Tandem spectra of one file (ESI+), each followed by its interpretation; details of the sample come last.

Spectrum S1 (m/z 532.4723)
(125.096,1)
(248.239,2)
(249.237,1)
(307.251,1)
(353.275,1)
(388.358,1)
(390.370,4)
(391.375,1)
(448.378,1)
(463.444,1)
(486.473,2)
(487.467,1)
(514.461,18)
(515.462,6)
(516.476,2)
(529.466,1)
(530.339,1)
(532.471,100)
Tentative composition C34H62NO3+. Estimated probability 0.73. RT 10.2 min.
Peak formulas, by exact mass: m/z 125.096 C8H13O+; m/z 248.239 C17H30N+; m/z 388.358 C26H46NO+; m/z 390.370 C26H48NO+; m/z 448.378 C28H50NO3+ loss of C6H12; m/z 463.444 C31H59O2+ loss of C3H3NO; m/z 514.461 C34H60NO2+ loss of H2O; m/z 532.471 precursor

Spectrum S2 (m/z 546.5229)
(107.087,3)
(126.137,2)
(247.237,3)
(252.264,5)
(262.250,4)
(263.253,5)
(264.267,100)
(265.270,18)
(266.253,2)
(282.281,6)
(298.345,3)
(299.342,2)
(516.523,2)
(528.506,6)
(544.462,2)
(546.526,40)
Composition C36H68NO2+; not identified further. Class: Sphingolipids. Estimated probability 1.00. RT 9.8 min.
Peak formulas, by exact mass: m/z 262.250 C18H32N+; m/z 264.267 C18H34N+; m/z 282.281 C18H36NO+; m/z 546.526 precursor

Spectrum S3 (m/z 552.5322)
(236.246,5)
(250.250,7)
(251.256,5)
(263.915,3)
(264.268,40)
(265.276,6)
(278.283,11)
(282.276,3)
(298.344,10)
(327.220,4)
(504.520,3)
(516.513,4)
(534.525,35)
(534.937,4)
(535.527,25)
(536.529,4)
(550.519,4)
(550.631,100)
ceramide; Cer 18:1;O2/17:0; C35H69NO3; [M+H]+. RT 10.1 min.
Peak formulas, by exact mass: m/z 250.250 C17H32N+; m/z 264.268 C18H34N+; m/z 278.283 C19H36N+; m/z 298.344 C20H44N+; m/z 534.525 C35H68NO2+ loss of H2O

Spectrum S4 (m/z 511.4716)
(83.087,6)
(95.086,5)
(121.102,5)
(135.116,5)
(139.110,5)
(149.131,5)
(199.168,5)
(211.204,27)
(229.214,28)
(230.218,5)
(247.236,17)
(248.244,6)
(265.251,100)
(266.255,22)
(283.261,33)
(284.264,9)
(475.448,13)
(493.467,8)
Composition C32H63O4+; not identified further. Class: Fatty Acyls. Estimated probability 1.00. RT 10.0 min.
Peak formulas, by exact mass: m/z 95.086 C7H11+; m/z 121.102 C9H13+; m/z 135.116 C10H15+; m/z 139.110 C9H15O+; m/z 149.131 C11H17+; m/z 199.168 C12H23O2+; m/z 211.204 C14H27O+; m/z 229.214 C14H29O2+; m/z 265.251 C18H33O+; m/z 283.261 C18H35O2+; m/z 475.448 C32H59O2+ loss of 2 H2O

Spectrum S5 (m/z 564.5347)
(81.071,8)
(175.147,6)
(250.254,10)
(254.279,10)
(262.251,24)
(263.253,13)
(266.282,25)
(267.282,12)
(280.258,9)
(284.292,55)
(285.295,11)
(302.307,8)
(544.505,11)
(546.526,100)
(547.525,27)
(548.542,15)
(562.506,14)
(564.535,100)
Likely formula C36H69NO3 ([M+H]+, ion C36H70NO3+). Class: Sphingolipids. Estimated probability 0.80. RT 9.6 min.
Peak formulas, by exact mass: m/z 81.071 C6H9+; m/z 175.147 C13H19+; m/z 250.254 C17H32N+; m/z 262.251 C18H32N+; m/z 266.282 C18H36N+; m/z 284.292 C18H38NO+; m/z 302.307 C18H40NO2+; m/z 546.526 C36H68NO2+ loss of H2O; m/z 564.535 precursor

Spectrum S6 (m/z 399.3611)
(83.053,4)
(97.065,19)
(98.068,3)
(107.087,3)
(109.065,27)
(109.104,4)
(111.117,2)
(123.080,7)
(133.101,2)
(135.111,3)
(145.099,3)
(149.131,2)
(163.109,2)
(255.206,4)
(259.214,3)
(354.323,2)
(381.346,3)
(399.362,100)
Composition C28H47O+; not identified further. Class: Steroids and steroid derivatives. Estimated probability 0.96. RT 9.4 min.
Structure candidates for C28H46O [M+H]+, most likely first: CCC(C)CCCC(C)C1CCC2C3CCC4=CC(=O)CCC4(C)C3CCC12C (0.22); campest-4-en-3-one, CC(C)C(C)CCC(C)C1CCC2C3CCC4=CC(=O)CCC4(C)C3CCC12C (0.18); CCC(CCCC(C)C)C1CCC2C3CCC4=CC(=O)CCC4(C)C3CCC12C (0.06); CC(C)CCCC(C)C1CCC2C3C(C)CC4=CC(=O)CCC4(C)C3CCC12C (0.05); CCC(CCCC1CCC2C3CCC4=CC(=O)CCC4(C)C3CCC12C)C(C)C (0.04); not listed (0.45)
Peak formulas, by exact mass: m/z 97.065 C6H9O+; m/z 109.065 C7H9O+; m/z 111.117 C8H15+; m/z 123.080 C8H11O+; m/z 133.101 C10H13+; m/z 145.099 C11H13+; m/z 149.131 C11H17+; m/z 163.109 C11H15O+; m/z 381.346 C28H45+ loss of H2O; m/z 399.362 precursor

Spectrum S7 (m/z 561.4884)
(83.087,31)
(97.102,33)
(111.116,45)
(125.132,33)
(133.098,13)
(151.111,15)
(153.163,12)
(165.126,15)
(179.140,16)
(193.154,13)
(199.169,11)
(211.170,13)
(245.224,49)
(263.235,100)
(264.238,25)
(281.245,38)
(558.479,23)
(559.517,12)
Composition C36H65O4+; not identified further. Class: Fatty Acyls. Estimated probability 1.00. RT 9.7 min.
Peak formulas, by exact mass: m/z 83.087 C6H11+; m/z 97.102 C7H13+; m/z 111.116 C8H15+; m/z 125.132 C9H17+; m/z 151.111 C10H15O+; m/z 153.163 C11H21+; m/z 165.126 C11H17O+; m/z 199.169 C12H23O2+; m/z 211.170 C13H23O2+; m/z 245.224 C18H29+; m/z 263.235 C18H31O+; m/z 281.245 C18H33O2+

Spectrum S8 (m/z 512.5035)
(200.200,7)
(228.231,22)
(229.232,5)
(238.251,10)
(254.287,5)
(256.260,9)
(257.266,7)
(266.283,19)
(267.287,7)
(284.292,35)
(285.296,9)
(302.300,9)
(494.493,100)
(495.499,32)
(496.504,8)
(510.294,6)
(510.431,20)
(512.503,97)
[M+H]+ of C32H65NO3. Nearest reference: Cer 32:0;O2; the fit is partial. (ceramide). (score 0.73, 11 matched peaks). RT 9.4 min.
Peak formulas, by exact mass: m/z 228.231 C14H30NO+; m/z 238.251 C16H32N+; m/z 256.260 C16H34NO+; m/z 266.283 C18H36N+; m/z 284.292 C18H38NO+; m/z 494.493 C32H64NO2+ loss of H2O; m/z 512.503 precursor

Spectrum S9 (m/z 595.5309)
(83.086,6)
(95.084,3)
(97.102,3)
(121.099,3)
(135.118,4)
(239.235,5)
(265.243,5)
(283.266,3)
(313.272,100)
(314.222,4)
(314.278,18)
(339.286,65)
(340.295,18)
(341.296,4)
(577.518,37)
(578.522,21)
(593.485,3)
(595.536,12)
Tentative composition C37H71O5+. RT 9.4 min.
Peak formulas, by exact mass: m/z 83.086 C6H11+; m/z 239.235 C16H31O+; m/z 313.272 C19H37O3+; m/z 339.286 C21H39O3+; m/z 577.518 C37H69O4+ loss of H2O

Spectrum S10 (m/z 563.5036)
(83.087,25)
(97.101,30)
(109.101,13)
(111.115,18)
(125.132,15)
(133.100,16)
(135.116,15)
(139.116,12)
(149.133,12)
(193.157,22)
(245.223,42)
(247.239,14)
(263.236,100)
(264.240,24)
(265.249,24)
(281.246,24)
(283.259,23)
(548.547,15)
Composition C36H67O4+; not identified further. Class: Fatty Acyls. Estimated probability 1.00. RT 10.1 min.
Peak formulas, by exact mass: m/z 83.087 C6H11+; m/z 97.101 C7H13+; m/z 109.101 C8H13+; m/z 111.115 C8H15+; m/z 125.132 C9H17+; m/z 133.100 C10H13+; m/z 135.116 C10H15+; m/z 149.133 C11H17+; m/z 193.157 C13H21O+; m/z 245.223 C18H29+; m/z 247.239 C18H31+; m/z 263.236 C18H31O+; m/z 265.249 C18H33O+; m/z 281.246 C18H33O2+; m/z 283.259 C18H35O2+

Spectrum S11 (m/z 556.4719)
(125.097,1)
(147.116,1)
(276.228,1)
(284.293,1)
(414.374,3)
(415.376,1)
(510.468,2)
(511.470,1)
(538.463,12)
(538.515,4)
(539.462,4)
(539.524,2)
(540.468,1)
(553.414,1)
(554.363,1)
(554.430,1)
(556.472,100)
Composition C36H62NO3+; not identified further. Estimated probability 0.97. RT 9.7 min.
Peak formulas, by exact mass: m/z 125.097 C8H13O+; m/z 147.116 C11H15+; m/z 284.293 C18H38NO+; m/z 414.374 C28H48NO+; m/z 510.468 C35H60NO+ loss of CH2O2; m/z 538.463 C36H60NO2+ loss of H2O; m/z 556.472 precursor

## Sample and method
Species: Homo sapiens
MS platform: impact
Preparation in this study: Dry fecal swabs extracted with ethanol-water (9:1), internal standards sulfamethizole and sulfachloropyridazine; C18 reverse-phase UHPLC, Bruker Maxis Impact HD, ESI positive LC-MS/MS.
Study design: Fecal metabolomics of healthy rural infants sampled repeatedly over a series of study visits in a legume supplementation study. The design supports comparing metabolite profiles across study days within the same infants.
Run details: method: C18 reverse phase, ESI positive, Maxis Impact HD; material: feces; clinical group: healthy; extract: ethanol-water (9:1); time: day 12
Project: Malawi Legume Study
Repository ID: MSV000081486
